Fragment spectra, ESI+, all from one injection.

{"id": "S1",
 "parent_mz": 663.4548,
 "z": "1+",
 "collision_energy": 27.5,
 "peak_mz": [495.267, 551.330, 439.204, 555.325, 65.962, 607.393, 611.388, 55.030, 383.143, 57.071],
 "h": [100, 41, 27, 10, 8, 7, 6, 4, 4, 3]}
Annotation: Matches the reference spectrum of Tris(2,4-di-tert-butylphenyl)phosphate. Formula C42H63O4P, ion [M+H]+, structure CC(C)(C)c1ccc(OP(=O)(Oc2ccc(C(C)(C)C)cc2C(C)(C)C)Oc2ccc(C(C)(C)C)cc2C(C)(C)C)c(C(C)(C)C)c1. Belongs to Organic acids and derivatives > Organic phosphoric acids and derivatives. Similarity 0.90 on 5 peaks. Elutes at 24.2 min.
Assigned peaks: 383.143 = C22H24O4P+ | 439.204 = C26H32O4P+ | 495.267 = C30H40O4P+ | 551.330 = C34H48O4P+ | 607.393 = C38H56O4P+

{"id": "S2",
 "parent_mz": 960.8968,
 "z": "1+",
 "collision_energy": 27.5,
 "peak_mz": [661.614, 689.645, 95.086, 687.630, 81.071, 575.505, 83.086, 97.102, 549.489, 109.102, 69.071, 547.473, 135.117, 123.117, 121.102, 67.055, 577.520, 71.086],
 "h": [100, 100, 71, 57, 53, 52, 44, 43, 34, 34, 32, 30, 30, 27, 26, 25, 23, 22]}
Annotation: [M+NH4]+ of TG 58:2, C61H114O6 (rule-based lipid annotation). Elutes at 24.2 min.
Assigned peaks: 67.055 = C5H7+ | 69.071 = C5H9+ | 71.086 = C5H11+ | 81.071 = C6H9+ | 83.086 = C6H11+ | 95.086 = C7H11+ | 97.102 = C7H13+ | 109.102 = C8H13+ | 121.102 = C9H13+ | 123.117 = C9H15+ | 135.117 = C10H15+ | 547.473 = C35H63O4+ | 549.489 = C35H65O4+ | 575.505 = C37H67O4+ | 577.520 = C37H69O4+ | 661.614 = C43H81O4+ | 687.630 = C45H83O4+ | 689.645 = C45H85O4+

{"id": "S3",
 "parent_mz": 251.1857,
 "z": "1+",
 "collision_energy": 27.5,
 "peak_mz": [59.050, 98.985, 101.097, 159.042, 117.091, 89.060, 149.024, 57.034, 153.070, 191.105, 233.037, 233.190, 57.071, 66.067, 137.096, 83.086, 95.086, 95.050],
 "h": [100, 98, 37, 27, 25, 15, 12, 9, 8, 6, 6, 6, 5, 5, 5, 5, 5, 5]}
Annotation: Ion C12H27O5+, likely [M+H]+ of C12H26O5; structure open. Class: Organooxygen compounds. Estimated probability 0.98. Elutes at 24.3 min.
Candidates for C12H26O5 [M+H]+, with the chance of each: Tetrapropylene glycol, CC(O)COC(C)COC(C)COC(C)CO (31%) | 1-[2-[2-(2-hydroxypropoxy)propoxy]propoxy]propan-2-ol, CC(O)COCC(C)OCC(C)OCC(C)O (6%) | 3-[3-[3-(3-hydroxypropoxy)propoxy]propoxy]propan-1-ol, OCCCOCCCOCCCOCCCO (5%) | CC(O)COC(C)COCC(C)OCC(C)O (3%) | not listed (55%)
Assigned peaks: 57.034 = C3H5O+ | 57.071 = C4H9+ | 59.050 = C3H7O+ | 83.086 = C6H11+ | 89.060 = C4H9O2+ | 95.050 = C6H7O+ | 95.086 = C7H11+ | 101.097 = C6H13O+ | 117.091 = C6H13O2+ | 137.096 = C9H13O+

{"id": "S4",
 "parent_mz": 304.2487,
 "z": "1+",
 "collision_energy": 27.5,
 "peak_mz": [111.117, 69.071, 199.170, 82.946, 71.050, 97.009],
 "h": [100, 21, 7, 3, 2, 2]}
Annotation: Composition C16H34NO4+; not identified further. Class: Carboxylic acids and derivatives. Estimated probability 1.00. Elutes at 24.3 min.
Assigned peaks: 69.071 = C5H9+ | 111.117 = C8H15+ | 199.170 = C12H23O2+

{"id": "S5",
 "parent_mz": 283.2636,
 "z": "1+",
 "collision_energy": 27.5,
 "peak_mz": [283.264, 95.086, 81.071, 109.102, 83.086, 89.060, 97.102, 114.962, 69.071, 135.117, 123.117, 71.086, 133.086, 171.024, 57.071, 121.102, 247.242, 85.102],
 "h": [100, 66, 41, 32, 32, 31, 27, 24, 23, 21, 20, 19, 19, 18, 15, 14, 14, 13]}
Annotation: Ion C18H35O2+, likely [M+H]+ of C18H34O2; structure open. Estimated probability 0.78. Elutes at 24.3 min.
Assigned peaks: 57.071 = C4H9+ | 69.071 = C5H9+ | 71.086 = C5H11+ | 81.071 = C6H9+ | 83.086 = C6H11+ | 85.102 = C6H13+ | 95.086 = C7H11+ | 97.102 = C7H13+ | 109.102 = C8H13+ | 121.102 = C9H13+ | 123.117 = C9H15+ | 135.117 = C10H15+ | 247.242 = C18H31+ | 283.264 = C18H35O2+ precursor

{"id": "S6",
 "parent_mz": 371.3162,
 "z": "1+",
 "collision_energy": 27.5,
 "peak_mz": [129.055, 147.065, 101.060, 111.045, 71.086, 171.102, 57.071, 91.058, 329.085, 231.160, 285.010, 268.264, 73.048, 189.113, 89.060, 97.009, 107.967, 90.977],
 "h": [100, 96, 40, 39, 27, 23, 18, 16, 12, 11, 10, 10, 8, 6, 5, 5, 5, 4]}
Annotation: C22H42O4, [M+H]+: Di(2-ethylhexyl) adipate or an isomer (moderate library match). CCCCC(CC)COC(=O)CCCCC(=O)OCC(CC)CCCC. Class: Lipids and lipid-like molecules > Fatty Acyls. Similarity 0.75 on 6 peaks. Elutes at 24.3 min.
Assigned peaks: 57.071 = C4H9+ | 71.086 = C5H11+ | 101.060 = C5H9O2+ | 111.045 = C6H7O2+ | 129.055 = C6H9O3+ | 147.065 = C6H11O4+

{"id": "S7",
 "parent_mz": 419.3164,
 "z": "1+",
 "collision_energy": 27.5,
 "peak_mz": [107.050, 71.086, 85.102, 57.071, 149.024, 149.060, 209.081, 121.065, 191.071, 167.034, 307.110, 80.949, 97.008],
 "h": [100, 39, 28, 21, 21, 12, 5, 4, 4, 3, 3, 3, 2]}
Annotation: Ion C26H43O4+, likely [M+H]+ of C26H42O4; structure open. Estimated probability 0.98. Elutes at 24.3 min.
Assigned peaks: 57.071 = C4H9+ | 71.086 = C5H11+ | 85.102 = C6H13+ | 107.050 = C7H7O+ | 149.024 = C8H5O3+ | 149.060 = C9H9O2+ | 209.081 = C11H13O4+

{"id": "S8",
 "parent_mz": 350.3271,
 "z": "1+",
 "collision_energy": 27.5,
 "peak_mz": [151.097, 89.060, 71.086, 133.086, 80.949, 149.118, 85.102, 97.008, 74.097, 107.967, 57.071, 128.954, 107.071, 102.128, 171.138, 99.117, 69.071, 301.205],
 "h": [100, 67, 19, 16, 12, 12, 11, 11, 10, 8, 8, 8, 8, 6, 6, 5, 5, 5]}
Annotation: Ion C19H44NO4+, likely [M+NH4]+ of C19H40O4; structure open. Class: Organooxygen compounds. Estimated probability 0.92. Elutes at 24.4 min.
Candidates for C19H40O4 [M+NH4]+, with the chance of each: 2-[2-(2-tridecoxyethoxy)ethoxy]ethanol, CCCCCCCCCCCCCOCCOCCOCCO (50%) | 2-[2-(2-tridecan-2-yloxyethoxy)ethoxy]ethanol, CCCCCCCCCCCC(C)OCCOCCOCCO (7%) | 2-[2-[2-(11-methyldodecoxy)ethoxy]ethoxy]ethanol, CC(C)CCCCCCCCCCOCCOCCOCCO (3%) | not listed (40%)
Assigned peaks: 57.071 = C4H9+ | 69.071 = C5H9+ | 71.086 = C5H11+ | 85.102 = C6H13+ | 99.117 = C7H15+ | 107.071 = C4H11O3+ | 149.118 = C7H17O3+ | 151.097 = C6H15O4+ | 171.138 = C10H19O2+

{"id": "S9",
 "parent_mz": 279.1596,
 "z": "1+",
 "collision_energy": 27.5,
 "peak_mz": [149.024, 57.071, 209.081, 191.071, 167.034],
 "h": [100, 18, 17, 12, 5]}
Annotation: Ion C16H23O4+, likely [M+H]+ of C16H22O4; structure open. Class: Benzene and substituted derivatives. Estimated probability 0.96. Elutes at 24.4 min.
Candidates for C16H22O4 [M+H]+, with the chance of each: 2-O-pentan-2-yl 1-O-propyl benzene-1,2-dicarboxylate, CCCOC(=O)c1ccccc1C(=O)OC(C)CCC (6%) | Dibutyl phthalate, CCCCOC(=O)c1ccccc1C(=O)OCCCC (4%) | Diisobutyl phthalate, CC(C)COC(=O)c1ccccc1C(=O)OCC(C)C (3%) | not listed (87%)
Assigned peaks: 57.071 = C4H9+ | 149.024 = C8H5O3+ | 167.034 = C8H7O4+ | 191.071 = C11H11O3+ | 209.081 = C11H13O4+

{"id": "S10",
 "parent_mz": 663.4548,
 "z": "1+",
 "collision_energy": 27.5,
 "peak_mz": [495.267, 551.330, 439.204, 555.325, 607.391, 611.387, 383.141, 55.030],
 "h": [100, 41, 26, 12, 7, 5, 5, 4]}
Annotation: C42H63O4P, seen as [M+H]+. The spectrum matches Tris(2,4-di-tert-butylphenyl)phosphate, CC(C)(C)c1ccc(OP(=O)(Oc2ccc(C(C)(C)C)cc2C(C)(C)C)Oc2ccc(C(C)(C)C)cc2C(C)(C)C)c(C(C)(C)C)c1 (MSI level 2). Belongs to Organic acids and derivatives / Organic phosphoric acids and derivatives. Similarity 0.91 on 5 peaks. Elutes at 24.4 min.
Assigned peaks: 383.141 = C22H24O4P+ | 439.204 = C26H32O4P+ | 495.267 = C30H40O4P+ | 551.330 = C34H48O4P+ | 607.391 = C38H56O4P+

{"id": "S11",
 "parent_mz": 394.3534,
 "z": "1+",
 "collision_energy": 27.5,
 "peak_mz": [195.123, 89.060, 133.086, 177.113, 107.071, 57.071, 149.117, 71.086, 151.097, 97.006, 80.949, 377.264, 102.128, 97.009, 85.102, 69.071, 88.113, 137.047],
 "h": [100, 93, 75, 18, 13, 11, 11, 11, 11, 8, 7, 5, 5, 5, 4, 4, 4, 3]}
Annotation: Ion C21H48NO5+, likely [M+NH4]+ of C21H44O5; structure open. Class: Organooxygen compounds. Estimated probability 0.96. Elutes at 24.4 min.
Candidates for C21H44O5 [M+NH4]+, with the chance of each: 2-[2-[2-(2-tridecoxyethoxy)ethoxy]ethoxy]ethanol, CCCCCCCCCCCCCOCCOCCOCCOCCO (13%) | 2-[2-[2-(2-tridecan-7-yloxyethoxy)ethoxy]ethoxy]ethanol, CCCCCCC(CCCCCC)OCCOCCOCCOCCO (6%) | CCCCCCCCCCCC(C)OCCOCCOCCOCCO (in silico) (4%) | not listed (77%)
Assigned peaks: 57.071 = C4H9+ | 71.086 = C5H11+ | 107.071 = C4H11O3+ | 149.117 = C7H17O3+ | 151.097 = C6H15O4+ | 195.123 = C8H19O5+

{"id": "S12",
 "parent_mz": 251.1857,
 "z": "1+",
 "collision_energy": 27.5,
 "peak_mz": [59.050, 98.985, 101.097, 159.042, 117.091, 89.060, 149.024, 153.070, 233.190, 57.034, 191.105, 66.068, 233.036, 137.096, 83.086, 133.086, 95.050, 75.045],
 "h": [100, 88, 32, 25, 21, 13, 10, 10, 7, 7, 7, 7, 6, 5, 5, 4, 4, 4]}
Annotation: Ion C12H27O5+, likely [M+H]+ of C12H26O5; structure open. Class: Organooxygen compounds. Estimated probability 0.98. Elutes at 24.5 min.
Candidates for C12H26O5 [M+H]+, with the chance of each: Tetrapropylene glycol, CC(O)COC(C)COC(C)COC(C)CO (31%) | 1-[2-[2-(2-hydroxypropoxy)propoxy]propoxy]propan-2-ol, CC(O)COCC(C)OCC(C)OCC(C)O (6%) | 3-[3-[3-(3-hydroxypropoxy)propoxy]propoxy]propan-1-ol, OCCCOCCCOCCCOCCCO (5%) | CC(O)COC(C)COCC(C)OCC(C)O (3%) | not listed (55%)
Assigned peaks: 57.034 = C3H5O+ | 59.050 = C3H7O+ | 83.086 = C6H11+ | 89.060 = C4H9O2+ | 95.050 = C6H7O+ | 101.097 = C6H13O+ | 117.091 = C6H13O2+ | 133.086 = C6H13O3+ | 137.096 = C9H13O+

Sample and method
Species: Homo sapiens
Acquired on: Thermo Q Exactive Orbitrap
Study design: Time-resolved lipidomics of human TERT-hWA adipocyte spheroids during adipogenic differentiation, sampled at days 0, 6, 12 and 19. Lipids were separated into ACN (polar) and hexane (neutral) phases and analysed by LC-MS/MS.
Run details: method: hexane phase; reversed phase C18; positive mode; strain: TERT-hWA; treatment: adipogenic differentiation cocktail; extract: hexane phase; material: Adipocyte spheroids; time: day 12
Dataset: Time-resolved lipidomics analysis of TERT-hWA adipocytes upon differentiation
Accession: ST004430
